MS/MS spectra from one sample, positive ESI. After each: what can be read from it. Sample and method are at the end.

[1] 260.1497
114.0915 , 100 (C6H12NO+); 125.0599 , 4 (C7H9O2+); 167.0704 , 7 (C9H11O3+ loss of C3H11NO2); 185.0809 , 16 (C9H13O4+ loss of C3H9NO); 214.1433 , 8 (C11H20NO3+ loss of CH2O2); 225.1128 , 4 (C12H17O4+ loss of H2O + NH3); 242.1374 , 6
ID: Ion C12H22NO5+, likely [M+H]+ of C12H21NO5; structure open. Confidence 0.97. It comes off at 3.8 min.
Ranked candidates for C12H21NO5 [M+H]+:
- 6-(5-carboxypentylamino)-6-oxohexanoic acid, O=C(O)CCCCCNC(=O)CCCCC(=O)O (18%)
- none of these (82%)

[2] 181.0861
79.0546 , 12 (C6H7+); 83.0494 , 11 (C5H7O+ loss of C5H6O2); 91.0543 , 9 (C7H7+ loss of C3H6O3); 93.0700 , 31 (C7H9+ loss of C3H4O3); 95.0493 , 42 (C6H7O+ loss of C4H6O2); 95.0854 , 8 (C7H11+ loss of C3H2O3); 97.0649 , 9 (C6H9O+ loss of C4H4O2); 99.0442 , 44 (C5H7O2+ loss of C5H6O); 105.0701 , 4 (C8H9+ loss of C2H4O3); 107.0493 , 9 (C7H7O+ loss of C3H6O2); 107.0856 , 24 (C8H11+ loss of C2H2O3); 109.0651 , 7 (C7H9O+ loss of C3H4O2); 111.0806 , 22 (C7H11O+ loss of C3H2O2); 117.0700 , 16 (C9H9+ loss of CH2O2 + H2O); 121.0649 , 27 (C8H9O+ loss of C2H4O2); 121.1013 , 21; 123.0442 , 12 (C7H7O2+ loss of C3H6O); 123.0805 , 15 (C8H11O+ loss of C2H2O2); 135.0805 , 91 (C9H11O+ loss of CH2O2); 135.1165 , 5; 139.0755 , 18 (C8H11O2+ loss of C2H2O); 143.0340 , 5; 145.0649 , 6 (C10H9O+ loss of 2 H2O); 153.0911 , 24 (C9H13O2+ loss of CO); 163.0749 , 69 (C10H11O2+ loss of H2O); 163.0869 , 17; 163.1111 , 7; 181.0853 , 100 (C10H13O3+ precursor)
ID: The ion is C10H13O3+. Confidence 1.00. It comes off at 3.8 min.

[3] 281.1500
87.0443 , 7 (C4H7O2+); 89.0599 , 5; 96.0809 , 5 (C6H10N+); 99.0442 , 18 (C5H7O2+); 103.0392 , 22 (C4H7O3+); 117.0549 , 5 (C5H9O3+); 119.0855 , 5 (C9H11+); 122.0601 , 10 (C7H8NO+); 124.0758 , 14 (C7H10NO+); 145.1013 , 5 (C11H13+); 147.0805 , 6 (C10H11O+); 161.0960 , 5 (C11H13O+); 173.0960 , 4 (C12H13O+); 175.0750 , 5 (C11H11O2+); 175.1113 , 6 (C12H15O+); 189.0911 , 7 (C12H13O2+ loss of C2H8N2O2); 190.1229 , 5 (C12H16NO+ loss of C2H5NO3); 203.1060 , 5 (C13H15O2+ loss of CH6N2O2); 208.1335 , 13 (C12H18NO2+ loss of C2H3NO2); 217.0864 , 6 (C13H13O3+ loss of CH8N2O); 217.1223 , 6; 235.0943 , 6; 236.1287 , 13 (C13H18NO3+ loss of CH3NO); 245.1163 , 5; 253.1549 , 13 (C13H21N2O3+ loss of CO); 263.1375 , 9; 264.1229 , 11 (C14H18NO4+ loss of NH3); 281.1500 , 100 (C14H21N2O4+ precursor)
ID: Tentative composition C14H21N2O4+. Confidence 0.72. It comes off at 3.9 min.

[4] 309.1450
83.0495 , 10 (C5H7O+); 101.0598 , 18 (C5H9O2+); 109.0648 , 11 (C7H9O+); 119.0855 , 11 (C9H11+); 145.1012 , 11 (C11H13+); 147.0807 , 10 (C10H11O+); 147.1168 , 15 (C11H15+); 157.1012 , 12 (C12H13+); 161.0963 , 11 (C11H13O+); 173.0961 , 12 (C12H13O+); 175.1118 , 14 (C12H15O+); 185.0961 , 12 (C13H13O+); 199.1115 , 11 (C14H15O+); 201.0910 , 15 (C13H13O2+); 203.1057 , 15; 217.1217 , 12 (C14H17O2+ loss of CH4N2O3); 218.1179 , 36 (C13H16NO2+ loss of C2H5NO3); 245.1189 , 15; 246.1126 , 64 (C14H16NO3+ loss of CH5NO2); 263.1362 , 12; 264.1239 , 12 (C14H18NO4+ loss of CH3NO); 273.1147 , 12; 274.1074 , 17 (C15H16NO4+ loss of H2O + NH3); 277.1180 , 11 (C14H17N2O4+ loss of CH4O); 291.1324 , 47; 291.1704 , 14; 292.1172 , 56 (C15H18NO5+ loss of NH3); 309.1435 , 100 (C15H21N2O5+ precursor)
ID: The ion is C15H21N2O5+. Confidence 0.99. It comes off at 3.9 min.

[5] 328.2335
83.0494 , 5 (C5H7O+); 87.0442 , 7 (C4H7O2+); 89.0598 , 100 (C4H9O2+); 103.0754 , 17 (C5H11O2+); 133.0860 , 39 (C6H13O3+); 147.1017 , 19 (C7H15O3+); 151.0966 , 5 (C6H15O4+); 177.1124 , 8 (C8H17O4+); 191.1277 , 6; 253.1648 , 12 (C11H25O6+ loss of C3H9NO); 311.2065 , 26 (C14H31O7+ loss of NH3)
ID: Ion C14H34NO7+, likely [M+NH4]+ of C14H30O7; structure open. Confidence 1.00. It comes off at 3.9 min.
Ranked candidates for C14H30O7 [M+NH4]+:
- OCCCOCCOCCOCCOCCOCCCO (10%)
- OCCCOCCCOCCOCCOCCOCCO (in silico) (5%)
- CC(O)COC(C)COCCOCCOCCOCCO (in silico) (4%)
- none of these (81%)

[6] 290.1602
101.0598 , 17 (C5H9O2+); 109.0649 , 17 (C7H9O+); 111.0441 , 11 (C6H7O2+); 121.1012 , 8 (C9H13+); 123.0805 , 6 (C8H11O+); 127.0754 , 26 (C7H11O2+); 139.1118 , 14 (C9H15O+); 157.1224 , 5 (C9H17O2+); 167.1068 , 14 (C10H15O2+); 169.0860 , 100 (C9H13O3+); 185.1173 , 9 (C10H17O3+); 227.1279 , 28 (C12H19O4+ loss of CH5NO2); 237.1124 , 5 (C13H17O4+ loss of 2 H2O + NH3); 255.1228 , 6 (C13H19O5+ loss of H2O + NH3); 273.1333 , 9 (C13H21O6+ loss of NH3)
ID: The ion is C13H24NO6+. Confidence 0.99. It comes off at 3.9 min.

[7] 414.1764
169.0502 , 15 (C8H9O4+); 227.1079 , 17 (C15H15O2+); 243.1020 , 15; 243.1384 , 15 (C16H19O2+); 259.1331 , 15 (C16H19O3+); 269.1172 , 23 (C17H17O3+); 271.1328 , 20 (C17H19O3+); 273.1122 , 26 (C16H17O4+); 287.1284 , 30 (C17H19O4+); 291.1241 , 15; 297.1126 , 15 (C18H17O4+); 305.1377 , 16 (C17H21O5+); 315.1229 , 53 (C18H19O5+ loss of CH9NO4); 315.1589 , 16; 319.1174 , 16 (C17H19O6+ loss of C2H9NO3); 333.0964 , 23 (C17H17O7+ loss of C2H11NO2); 333.1335 , 66 (C18H21O6+ loss of CH7NO3); 343.1175 , 29 (C19H19O6+ loss of H9NO3); 343.1549 , 22; 351.1075 , 22 (C17H19O8+ loss of C2H9NO); 351.1448 , 40 (C18H23O7+ loss of CH5NO2); 361.0911 , 18; 361.1282 , 73 (C19H21O7+ loss of 2 H2O + NH3); 361.1658 , 21; 379.1005 , 28; 379.1393 , 100 (C19H23O8+ loss of H2O + NH3); 397.1528 , 43; 414.1750 , 35 (C19H28NO9+ precursor)
ID: Ion C19H28NO9+, likely [M+NH4]+ of C19H24O9; structure open. Confidence 0.97. It comes off at 4.0 min.

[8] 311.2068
83.0494 , 9 (C5H7O+); 87.0443 , 7 (C4H7O2+); 89.0599 , 100 (C4H9O2+); 101.0599 , 8 (C5H9O2+); 103.0755 , 24 (C5H11O2+); 133.0860 , 37 (C6H13O3+); 147.1017 , 26 (C7H15O3+); 191.1280 , 5 (C9H19O4+); 293.1454 , 5; 294.1589 , 7; 311.2037 , 13 (C14H31O7+ precursor)
ID: Ion C14H31O7+, likely [M+H]+ of C14H30O7; structure open. Confidence 0.99. It comes off at 4.0 min.

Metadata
Source given for the study: environmental samples
MS platform: Q Exactive
Preparation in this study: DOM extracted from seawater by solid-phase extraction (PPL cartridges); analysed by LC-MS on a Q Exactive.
Method: Q Exactive LC-MS
Extract: solid-phase extraction (PPL)
Setting: coral reef
Material: coral reef seawater dissolved organic matter
Data set: DOM - Curacao Coral Reef
